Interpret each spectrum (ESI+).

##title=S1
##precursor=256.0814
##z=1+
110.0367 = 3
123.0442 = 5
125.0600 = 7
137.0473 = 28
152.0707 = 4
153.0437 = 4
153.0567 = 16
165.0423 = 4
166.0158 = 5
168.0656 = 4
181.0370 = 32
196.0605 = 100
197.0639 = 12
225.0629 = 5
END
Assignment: Likely formula C11H13NO6 ([M+H]+, ion C11H14NO6+). RT = 2.5 min.
Peak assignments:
  196.0605: C9H10NO4+ loss of C2H4O2
  181.0370: C8H7NO4+•
  152.0707: C8H10NO2+
  137.0473: C7H7NO2+•
  125.0600: C7H9O2+
  123.0442: C7H7O2+

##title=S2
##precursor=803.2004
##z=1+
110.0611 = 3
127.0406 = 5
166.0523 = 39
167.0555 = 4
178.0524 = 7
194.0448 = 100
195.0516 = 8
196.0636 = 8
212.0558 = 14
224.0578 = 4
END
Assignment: No confident match or formula. RT = 2.5 min

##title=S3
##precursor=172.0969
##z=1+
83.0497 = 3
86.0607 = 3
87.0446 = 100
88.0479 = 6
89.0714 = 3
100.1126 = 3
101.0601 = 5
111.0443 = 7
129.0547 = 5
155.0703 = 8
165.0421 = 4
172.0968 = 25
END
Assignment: Ion formula C8H14NO3+; adduct and structure open. RT = 2.5 min.
Peak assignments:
  172.0968: C8H14NO3+ precursor
  155.0703: C8H11O3+ loss of NH3
  129.0547: C6H9O3+ loss of C2H5N
  111.0443: C6H7O2+ loss of C2H7NO
  101.0601: C5H9O2+ loss of C3H5NO
  87.0446: C4H7O2+ loss of C4H7NO

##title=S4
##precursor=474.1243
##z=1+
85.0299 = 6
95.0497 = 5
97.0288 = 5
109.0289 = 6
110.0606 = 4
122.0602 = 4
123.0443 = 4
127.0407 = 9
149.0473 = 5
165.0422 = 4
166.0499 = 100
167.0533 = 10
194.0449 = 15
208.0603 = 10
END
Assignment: Ion formula C19H24NO13+; adduct and structure open. Class: Organooxygen compounds. RT = 2.5 min.
Peak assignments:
  208.0603: C10H10NO4+
  194.0449: C9H8NO4+
  166.0499: C8H8NO3+
  123.0443: C7H7O2+
  109.0289: C6H5O2+
  97.0288: C5H5O2+
  95.0497: C6H7O+

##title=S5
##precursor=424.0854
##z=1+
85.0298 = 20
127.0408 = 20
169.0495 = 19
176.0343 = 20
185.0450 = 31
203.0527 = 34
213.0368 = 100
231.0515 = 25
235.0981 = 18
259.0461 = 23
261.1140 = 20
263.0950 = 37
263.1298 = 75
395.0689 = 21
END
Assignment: Likely formula C16H19NO11 ([M+Na]+, ion C16H19NNaO11+). This ion alone may not settle the call. RT = 2.6 min.
Peak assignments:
  259.0461: C10H11O8+
  235.0981: C13H15O4+
  231.0515: C9H11O7+
  213.0368: C7H10NaO6+
  203.0527: C6H12NaO6+
  185.0450: C8H9O5+
  176.0343: C9H6NO3+
  169.0495: C8H9O4+

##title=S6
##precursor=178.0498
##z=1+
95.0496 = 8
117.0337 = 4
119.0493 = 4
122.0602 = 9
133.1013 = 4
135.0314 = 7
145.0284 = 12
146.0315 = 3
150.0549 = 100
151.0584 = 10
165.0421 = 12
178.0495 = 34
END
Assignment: Ion formula C9H8NO3+; adduct and structure open. RT = 2.6 min.
Peak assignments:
  178.0495: C9H8NO3+ precursor
  165.0421: C8H7NO3+•
  150.0549: C8H8NO2+ loss of CO
  122.0602: C7H8NO+ loss of C2O2
  95.0496: C6H7O+ loss of C3HNO2

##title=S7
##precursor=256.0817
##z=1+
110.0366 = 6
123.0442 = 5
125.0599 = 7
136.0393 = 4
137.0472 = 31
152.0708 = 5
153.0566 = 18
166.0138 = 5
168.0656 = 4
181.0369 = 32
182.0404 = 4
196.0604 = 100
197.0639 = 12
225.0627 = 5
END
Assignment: Likely formula C11H13NO6 ([M+H]+, ion C11H14NO6+). RT = 2.6 min.
Peak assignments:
  196.0604: C9H10NO4+ loss of C2H4O2
  181.0369: C8H7NO4+•
  166.0138: C7H4NO4+ loss of C4H10O2
  152.0708: C8H10NO2+
  137.0472: C7H7NO2+•
  136.0393: C7H6NO2+
  125.0599: C7H9O2+
  123.0442: C7H7O2+

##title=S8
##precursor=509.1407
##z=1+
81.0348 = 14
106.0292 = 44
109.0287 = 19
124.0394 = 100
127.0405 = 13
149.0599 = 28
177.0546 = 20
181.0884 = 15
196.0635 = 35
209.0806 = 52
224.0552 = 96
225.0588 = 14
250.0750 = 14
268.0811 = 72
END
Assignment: Unassigned. RT = 2.6 min

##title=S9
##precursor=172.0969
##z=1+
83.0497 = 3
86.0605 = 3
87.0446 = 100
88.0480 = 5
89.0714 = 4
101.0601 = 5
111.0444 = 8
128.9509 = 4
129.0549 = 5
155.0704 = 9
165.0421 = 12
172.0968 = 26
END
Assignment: Ion formula C8H14NO3+; adduct and structure open. RT = 2.6 min.
Peak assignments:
  172.0968: C8H14NO3+ precursor
  155.0704: C8H11O3+ loss of NH3
  129.0549: C6H9O3+ loss of C2H5N
  111.0444: C6H7O2+ loss of C2H7NO
  101.0601: C5H9O2+ loss of C3H5NO
  87.0446: C4H7O2+ loss of C4H7NO

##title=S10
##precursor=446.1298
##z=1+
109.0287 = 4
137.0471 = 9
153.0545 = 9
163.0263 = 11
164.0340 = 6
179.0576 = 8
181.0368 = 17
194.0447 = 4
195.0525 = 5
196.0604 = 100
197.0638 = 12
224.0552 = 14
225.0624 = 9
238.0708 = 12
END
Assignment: Likely formula C18H23NO12 ([M+H]+, ion C18H24NO12+). RT = 2.6 min.
Peak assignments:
  238.0708: C11H12NO5+
  225.0624: C7H13O8+
  224.0552: C10H10NO5+
  196.0604: C9H10NO4+
  181.0368: C8H7NO4+•
  164.0340: C8H6NO3+
  163.0263: C8H5NO3+•
  153.0545: C8H9O3+

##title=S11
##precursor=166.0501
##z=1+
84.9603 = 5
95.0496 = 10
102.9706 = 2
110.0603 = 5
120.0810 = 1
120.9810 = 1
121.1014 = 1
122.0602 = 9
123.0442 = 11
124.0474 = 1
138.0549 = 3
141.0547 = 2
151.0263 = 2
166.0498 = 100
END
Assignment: [M+H]+ of C8H7NO3. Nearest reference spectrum Coixol, COc1ccc2[nH]c(=O)oc2c1; the fit is partial, so an isomer is as likely. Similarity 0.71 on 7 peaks. RT = 2.7 min.
Peak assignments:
  166.0498: C8H8NO3+ precursor
  151.0263: C7H5NO3+•
  138.0549: C7H8NO2+ loss of CO
  123.0442: C7H7O2+ loss of HNCO
  122.0602: C7H8NO+ loss of CO2
  110.0603: C6H8NO+ loss of C2O2
  95.0496: C6H7O+ loss of C2HNO2

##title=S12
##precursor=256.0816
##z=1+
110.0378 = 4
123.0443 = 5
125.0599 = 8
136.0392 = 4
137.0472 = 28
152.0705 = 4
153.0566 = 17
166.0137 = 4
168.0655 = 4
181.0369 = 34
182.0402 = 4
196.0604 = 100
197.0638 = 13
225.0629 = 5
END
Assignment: Likely formula C11H13NO6 ([M+H]+, ion C11H14NO6+). RT = 2.7 min.
Peak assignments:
  196.0604: C9H10NO4+ loss of C2H4O2
  181.0369: C8H7NO4+•
  166.0137: C7H4NO4+ loss of C4H10O2
  137.0472: C7H7NO2+•
  136.0392: C7H6NO2+
  125.0599: C7H9O2+
  123.0443: C7H7O2+

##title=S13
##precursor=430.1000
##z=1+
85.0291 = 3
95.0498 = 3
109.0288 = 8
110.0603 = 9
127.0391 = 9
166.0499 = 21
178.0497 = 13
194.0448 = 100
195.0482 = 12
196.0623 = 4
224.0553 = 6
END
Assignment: Unassigned. RT = 2.7 min

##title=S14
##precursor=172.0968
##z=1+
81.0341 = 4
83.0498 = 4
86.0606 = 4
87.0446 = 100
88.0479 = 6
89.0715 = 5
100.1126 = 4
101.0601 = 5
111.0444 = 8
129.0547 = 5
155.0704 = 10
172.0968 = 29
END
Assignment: Ion formula C8H14NO3+; adduct and structure open. RT = 2.7 min.
Peak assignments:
  172.0968: C8H14NO3+ precursor
  155.0704: C8H11O3+ loss of NH3
  129.0547: C6H9O3+ loss of C2H5N
  111.0444: C6H7O2+ loss of C2H7NO
  101.0601: C5H9O2+ loss of C3H5NO
  100.1126: C6H14N+ loss of C2O3
  87.0446: C4H7O2+ loss of C4H7NO
  86.0606: C4H8NO+ loss of C4H6O2

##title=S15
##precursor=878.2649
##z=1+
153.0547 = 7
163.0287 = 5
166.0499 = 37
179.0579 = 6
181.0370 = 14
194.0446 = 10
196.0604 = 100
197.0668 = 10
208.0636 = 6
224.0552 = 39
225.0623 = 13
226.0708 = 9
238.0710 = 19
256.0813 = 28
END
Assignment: Unassigned. RT = 2.7 min

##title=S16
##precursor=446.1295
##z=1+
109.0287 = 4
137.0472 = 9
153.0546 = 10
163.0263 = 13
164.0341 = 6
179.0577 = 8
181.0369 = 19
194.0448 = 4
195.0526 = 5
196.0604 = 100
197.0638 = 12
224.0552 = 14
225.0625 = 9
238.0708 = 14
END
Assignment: Likely formula C18H23NO12 ([M+H]+, ion C18H24NO12+). RT = 2.7 min.
Peak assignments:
  238.0708: C11H12NO5+
  225.0625: C7H13O8+
  224.0552: C10H10NO5+
  196.0604: C9H10NO4+
  181.0369: C8H7NO4+•
  164.0341: C8H6NO3+
  163.0263: C8H5NO3+•
  153.0546: C8H9O3+

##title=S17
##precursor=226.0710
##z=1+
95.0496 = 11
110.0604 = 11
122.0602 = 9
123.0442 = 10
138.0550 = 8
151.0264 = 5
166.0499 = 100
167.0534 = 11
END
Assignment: Ion formula C10H12NO5+; adduct and structure open. RT = 2.7 min.
Peak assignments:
  166.0499: C8H8NO3+ loss of C2H4O2
  138.0550: C7H8NO2+ loss of C3H4O3
  123.0442: C7H7O2+
  122.0602: C7H8NO+
  110.0604: C6H8NO+
  95.0496: C6H7O+

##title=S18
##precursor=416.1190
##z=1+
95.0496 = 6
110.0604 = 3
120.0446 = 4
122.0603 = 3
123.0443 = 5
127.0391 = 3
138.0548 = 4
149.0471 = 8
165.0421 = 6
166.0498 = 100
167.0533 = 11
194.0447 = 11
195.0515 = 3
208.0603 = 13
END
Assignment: Ion formula C17H22NO11+; adduct and structure open. RT = 2.7 min.
Peak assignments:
  208.0603: C10H10NO4+
  194.0447: C9H8NO4+
  166.0498: C8H8NO3+
  123.0443: C7H7O2+
  120.0446: C7H6NO+
  95.0496: C6H7O+

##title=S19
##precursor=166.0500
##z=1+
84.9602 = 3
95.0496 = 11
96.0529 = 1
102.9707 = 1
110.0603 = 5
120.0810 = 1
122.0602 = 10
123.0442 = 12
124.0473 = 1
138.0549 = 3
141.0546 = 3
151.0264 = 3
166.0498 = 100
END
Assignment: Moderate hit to Coixol, COc1ccc2[nH]c(=O)oc2c1; C8H7NO3 as [M+H]+. The formula is firmer than the structure. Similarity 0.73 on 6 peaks. Possibly an in-source product of S15. RT = 2.8 min.
Peak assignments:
  166.0498: C8H8NO3+ precursor
  151.0264: C7H5NO3+•
  138.0549: C7H8NO2+ loss of CO
  123.0442: C7H7O2+ loss of HNCO
  122.0602: C7H8NO+ loss of CO2
  110.0603: C6H8NO+ loss of C2O2
  95.0496: C6H7O+ loss of C2HNO2

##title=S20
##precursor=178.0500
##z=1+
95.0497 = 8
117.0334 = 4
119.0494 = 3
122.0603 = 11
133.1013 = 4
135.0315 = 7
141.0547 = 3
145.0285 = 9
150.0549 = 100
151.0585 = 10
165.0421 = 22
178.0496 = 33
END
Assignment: Ion formula C9H8NO3+; adduct and structure open. RT = 2.8 min.
Peak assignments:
  178.0496: C9H8NO3+ precursor
  165.0421: C8H7NO3+•
  150.0549: C8H8NO2+ loss of CO
  122.0603: C7H8NO+ loss of C2O2
  95.0497: C6H7O+ loss of C3HNO2

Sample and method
Organism or sample type: Zea mays
Mass spectrometer: Q-Exactive
Health: healthy
Method: Q-Exactive LC-MS/MS
Data set: 3D-Maize I
